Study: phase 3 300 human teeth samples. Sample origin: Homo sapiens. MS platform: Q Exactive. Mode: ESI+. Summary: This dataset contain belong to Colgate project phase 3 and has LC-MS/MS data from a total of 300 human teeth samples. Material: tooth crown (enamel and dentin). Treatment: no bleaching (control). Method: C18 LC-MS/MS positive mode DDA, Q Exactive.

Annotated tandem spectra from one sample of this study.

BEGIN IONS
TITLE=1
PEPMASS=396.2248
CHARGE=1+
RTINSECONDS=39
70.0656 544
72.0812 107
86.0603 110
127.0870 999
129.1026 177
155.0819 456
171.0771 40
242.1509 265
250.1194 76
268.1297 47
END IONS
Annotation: Ion C18H30N5O5+, likely [M+H]+ of C18H29N5O5; structure open. Likely class: Carboxylic acids and derivatives.
Structure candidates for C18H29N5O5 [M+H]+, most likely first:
  NCC(=O)N1CCCC1C(=O)N1CC(O)CC1C(=O)NCC(=O)N1CCCC1 (in silico) 0.15
  none of these 0.85
Peak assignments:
  268.1297: C12H18N3O4+
  250.1194: C12H16N3O3+
  242.1509: C11H20N3O3+
  171.0771: C7H11N2O3+
  155.0819: C7H11N2O2+
  129.1026: C6H13N2O+
  127.0870: C6H11N2O+
  86.0603: C4H8NO+
  72.0812: C4H10N+
  70.0656: C4H8N+

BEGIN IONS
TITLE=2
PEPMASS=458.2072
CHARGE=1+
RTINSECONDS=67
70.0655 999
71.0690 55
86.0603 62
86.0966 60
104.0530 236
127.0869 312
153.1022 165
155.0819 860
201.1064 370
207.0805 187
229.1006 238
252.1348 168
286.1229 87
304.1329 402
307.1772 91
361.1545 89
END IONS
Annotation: Ion C19H32N5O6S+, likely [M+H]+ of C19H31N5O6S; structure open. Likely class: Polypeptides.
Structure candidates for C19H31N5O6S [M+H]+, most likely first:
  CSCCC(NC(=O)C1CCCN1C(=O)CNC(=O)C1CCCN1)C(=O)NCC(=O)O (in silico) 0.09
  CSCCC(NC(=O)C1CCCN1C(=O)C1CCCN1C(=O)CN)C(=O)NCC(=O)O (in silico) 0.04
  none of these 0.87
Peak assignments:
  361.1545: C14H25N4O5S+ (loss of C5H7NO)
  307.1772: C15H23N4O3+
  304.1329: C12H22N3O4S+
  286.1229: C12H20N3O3S+
  252.1348: C12H18N3O3+
  229.1006: C10H17N2O2S+
  201.1064: C9H17N2OS+
  155.0819: C7H11N2O2+
  153.1022: C8H13N2O+
  127.0869: C6H11N2O+
  104.0530: C4H10NS+
  86.0966: C5H12N+
  86.0603: C4H8NO+
  70.0655: C4H8N+

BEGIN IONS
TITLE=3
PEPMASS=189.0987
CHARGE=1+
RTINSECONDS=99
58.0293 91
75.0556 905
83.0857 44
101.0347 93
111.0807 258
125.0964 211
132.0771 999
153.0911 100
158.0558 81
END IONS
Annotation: Ion C6H13N4O3+, likely [M+H]+ of C6H12N4O3; structure open.
Structure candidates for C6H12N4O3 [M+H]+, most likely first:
  CNC(=O)N=C(NC(=O)NC)OC (in silico) 0.08
  1,3-dimethyl-1-(methylcarbamoylcarbamoyl)urea, CNC(=O)NC(=O)N(C)C(=O)NC 0.03
  CNC(=O)N(C(=O)NC)C(=O)NC (in silico) 0.03
  none of these 0.86
Peak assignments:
  158.0558: C5H8N3O3+ (loss of CH5N)
  132.0771: C4H10N3O2+ (loss of C2H3NO)
  101.0347: C3H5N2O2+ (loss of C3H8N2O)
  75.0556: C2H7N2O+
  58.0293: C2H4NO+

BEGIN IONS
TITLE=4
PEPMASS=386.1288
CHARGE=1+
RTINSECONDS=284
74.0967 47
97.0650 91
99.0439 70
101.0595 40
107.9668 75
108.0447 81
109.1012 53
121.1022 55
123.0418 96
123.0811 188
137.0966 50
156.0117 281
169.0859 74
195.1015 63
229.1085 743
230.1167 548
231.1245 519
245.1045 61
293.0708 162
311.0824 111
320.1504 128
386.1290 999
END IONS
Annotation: Ion C18H20N5O3S+, likely [M+H]+ of C18H19N5O3S; structure open.
Structure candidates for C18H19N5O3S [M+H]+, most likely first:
  Nc1ccc(S(=O)(=O)Nc2nc3ccccc3nc2N2CCOCC2)cc1 0.17
  none of these 0.83
Peak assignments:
  386.1290: C18H20N5O3S+ precursor
  320.1504: C18H18N5O+ (loss of H2O2S)
  293.0708: C12H13N4O3S+ (loss of C6H7N)
  245.1045: C12H13N4O2+
  231.1245: C12H15N4O+
  230.1167: C12H14N4O+•
  229.1085: C12H13N4O+
  195.1015: C11H15O3+
  169.0859: C9H13O3+
  156.0117: C6H6NO2S+
  137.0966: C9H13O+
  121.1022: C9H13+
  109.1012: C8H13+
  108.0447: C6H6NO+
  101.0595: C5H9O2+
  99.0439: C5H7O2+
  97.0650: C6H9O+
  74.0967: C4H12N+

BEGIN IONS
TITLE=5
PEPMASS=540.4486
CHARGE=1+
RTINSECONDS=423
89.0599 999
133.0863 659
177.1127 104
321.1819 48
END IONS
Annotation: Ion C28H62NO8+, likely [M+NH4]+ of C28H58O8; structure open. Likely class: Organooxygen compounds.
Structure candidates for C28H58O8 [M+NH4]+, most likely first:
  CCCCCCCCCCCCCCOCCOCCOCCOCCOCCOCCOCCO 0.38
  CCCCCCCCCCCCC(C)OCCOCCOCCOCCOCCOCCOCCO (in silico) 0.08
  none of these 0.54
